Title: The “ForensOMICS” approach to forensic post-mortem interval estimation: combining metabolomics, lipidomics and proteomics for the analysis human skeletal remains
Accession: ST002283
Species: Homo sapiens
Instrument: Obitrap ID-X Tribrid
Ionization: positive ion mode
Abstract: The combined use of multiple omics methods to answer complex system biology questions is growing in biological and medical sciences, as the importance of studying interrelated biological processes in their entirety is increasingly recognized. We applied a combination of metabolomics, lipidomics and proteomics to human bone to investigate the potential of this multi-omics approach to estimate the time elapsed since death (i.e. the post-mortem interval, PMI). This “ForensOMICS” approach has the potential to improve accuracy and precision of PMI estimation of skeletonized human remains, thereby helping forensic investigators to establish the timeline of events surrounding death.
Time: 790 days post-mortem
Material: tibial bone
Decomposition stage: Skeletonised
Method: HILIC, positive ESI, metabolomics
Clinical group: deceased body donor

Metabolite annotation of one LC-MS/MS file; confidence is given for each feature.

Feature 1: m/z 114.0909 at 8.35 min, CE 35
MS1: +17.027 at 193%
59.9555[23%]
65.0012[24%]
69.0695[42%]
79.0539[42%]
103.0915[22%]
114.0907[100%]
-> Assigned ions: 79.0539 C6H7+, 69.0695 C5H9+. The ion is C6H12NO+. Estimated probability 1.00.

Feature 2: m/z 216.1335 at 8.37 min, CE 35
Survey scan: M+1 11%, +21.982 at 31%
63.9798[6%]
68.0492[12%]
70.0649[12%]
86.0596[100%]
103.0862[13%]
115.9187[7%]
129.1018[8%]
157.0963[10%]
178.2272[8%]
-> Fragments: 103.0862 C4H11N2O+, 86.0596 C4H8NO+, 70.0649 C4H8N+. Likely formula C9H17N3O3 ([M+H]+, ion C9H18N3O3+). Likely class: Carboxylic acids and derivatives. Estimated probability 0.96.
Chance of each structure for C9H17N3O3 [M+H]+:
  CCNC(=O)CNC(=O)C1CC(O)CN1: 0.43
  CN(C)C(=O)CNC(=O)C1CC(O)CN1: 0.36
  something else: 0.21

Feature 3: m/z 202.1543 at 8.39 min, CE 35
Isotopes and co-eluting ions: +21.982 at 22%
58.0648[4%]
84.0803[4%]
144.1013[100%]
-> Fragments: 144.1013 C7H14NO2+, 58.0648 C3H8N+. The ion is C9H20N3O2+. Estimated probability 0.97.

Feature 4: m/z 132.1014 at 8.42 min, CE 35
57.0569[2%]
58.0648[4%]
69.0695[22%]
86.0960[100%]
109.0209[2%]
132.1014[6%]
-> Likely formula C6H13NO2 ([M+H]+, ion C6H14NO2+). Estimated probability 0.99.
Chance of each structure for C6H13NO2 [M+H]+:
  Isoleucine, CCC(C)C(N)C(=O)O: 0.36
  something else: 0.64

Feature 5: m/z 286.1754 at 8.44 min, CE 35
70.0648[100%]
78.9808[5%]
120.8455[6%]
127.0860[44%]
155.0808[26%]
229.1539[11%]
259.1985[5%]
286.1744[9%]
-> Fragments: 127.0860 C6H11N2O+, 70.0648 C4H8N+. Likely formula C13H23N3O4 ([M+H]+, ion C13H24N3O4+). Estimated probability 0.97.
Chance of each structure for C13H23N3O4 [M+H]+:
  Gly-Pro-Ile, CCC(C)C(NC(=O)C1CCCN1C(=O)CN)C(=O)O: 0.15
  Gly-Pro-Leu, CC(C)CC(NC(=O)C1CCCN1C(=O)CN)C(=O)O: 0.10
  something else: 0.75

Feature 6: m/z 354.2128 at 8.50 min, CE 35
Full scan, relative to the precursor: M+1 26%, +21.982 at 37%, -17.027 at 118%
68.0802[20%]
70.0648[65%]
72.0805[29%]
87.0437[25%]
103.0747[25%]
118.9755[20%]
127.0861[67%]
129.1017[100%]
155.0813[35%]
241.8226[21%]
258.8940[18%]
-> The ion is C16H28N5O4+. This ion alone may not settle the call. Estimated probability 0.96.

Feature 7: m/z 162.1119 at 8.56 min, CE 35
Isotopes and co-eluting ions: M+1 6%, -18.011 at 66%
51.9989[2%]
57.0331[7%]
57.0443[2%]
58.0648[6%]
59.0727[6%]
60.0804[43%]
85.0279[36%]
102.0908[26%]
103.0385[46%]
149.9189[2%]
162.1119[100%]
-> Fragment formulas: 103.0385 C4H7O3+, 102.0908 C5H12NO+, 85.0279 C4H5O2+, 60.0804 C3H10N+, 58.0648 C3H8N+, 57.0331 C3H5O+. The ion is C7H16NO3+. Likely class: Organonitrogen compounds. Estimated probability 1.00.

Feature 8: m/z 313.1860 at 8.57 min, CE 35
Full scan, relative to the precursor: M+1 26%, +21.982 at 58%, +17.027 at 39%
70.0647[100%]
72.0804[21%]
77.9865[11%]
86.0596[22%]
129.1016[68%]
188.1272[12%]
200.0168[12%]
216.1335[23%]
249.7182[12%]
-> Likely formula C14H24N4O4 ([M+H]+, ion C14H25N4O4+). Estimated probability 0.91.

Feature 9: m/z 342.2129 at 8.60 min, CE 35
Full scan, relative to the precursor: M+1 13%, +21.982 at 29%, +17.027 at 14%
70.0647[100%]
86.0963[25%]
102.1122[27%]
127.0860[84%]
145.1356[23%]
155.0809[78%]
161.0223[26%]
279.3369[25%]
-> Fragment formulas: 155.0809 C7H11N2O2+, 127.0860 C6H11N2O+, 70.0647 C4H8N+. Likely formula C15H27N5O4 ([M+H]+, ion C15H28N5O4+). Likely class: Polypeptides. Estimated probability 0.95.

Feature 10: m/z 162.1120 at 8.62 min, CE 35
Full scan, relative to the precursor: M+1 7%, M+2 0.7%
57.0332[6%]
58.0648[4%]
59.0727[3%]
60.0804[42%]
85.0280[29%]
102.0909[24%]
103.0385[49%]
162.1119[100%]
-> Fragment formulas: 103.0385 C4H7O3+, 85.0280 C4H5O2+, 60.0804 C3H10N+. The ion is C7H16NO3+. Likely class: Organonitrogen compounds. Estimated probability 1.00.

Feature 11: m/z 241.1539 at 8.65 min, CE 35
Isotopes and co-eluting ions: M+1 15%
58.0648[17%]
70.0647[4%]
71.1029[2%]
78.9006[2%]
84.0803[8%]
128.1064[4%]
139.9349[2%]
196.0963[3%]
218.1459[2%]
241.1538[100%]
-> Peaks explained: 128.1064 C7H14NO+, 84.0803 C5H10N+, 70.0647 C4H8N+, 58.0648 C3H8N+. The ion is C12H21N2O3+. Likely class: Carboxylic acids and derivatives. Estimated probability 1.00.
Chance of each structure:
  N,N-dimethyl-prolyl-proline, C[N+]1(C)CCCC1C(=O)N1CCCC1C(=O)O as [M]+: 0.30
  CN(C)CCC=CC(=O)N1CCCC1C(=O)O as [M+H]+ (in silico): 0.03
  something else: 0.67

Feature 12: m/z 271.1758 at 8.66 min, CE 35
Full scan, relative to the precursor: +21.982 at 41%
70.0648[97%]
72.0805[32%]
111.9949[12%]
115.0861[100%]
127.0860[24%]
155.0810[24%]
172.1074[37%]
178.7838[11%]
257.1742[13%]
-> Assigned ions: 172.1074 C7H14N3O2+, 115.0861 C5H11N2O+, 72.0805 C4H10N+, 70.0648 C4H8N+. Likely formula C12H22N4O3 ([M+H]+, ion C12H23N4O3+). Estimated probability 0.99.
Chance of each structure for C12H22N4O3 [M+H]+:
  CC(C)C(N)C(=O)NCC(=O)N1CCCC1C(N)=O (in silico): 0.21
  something else: 0.79
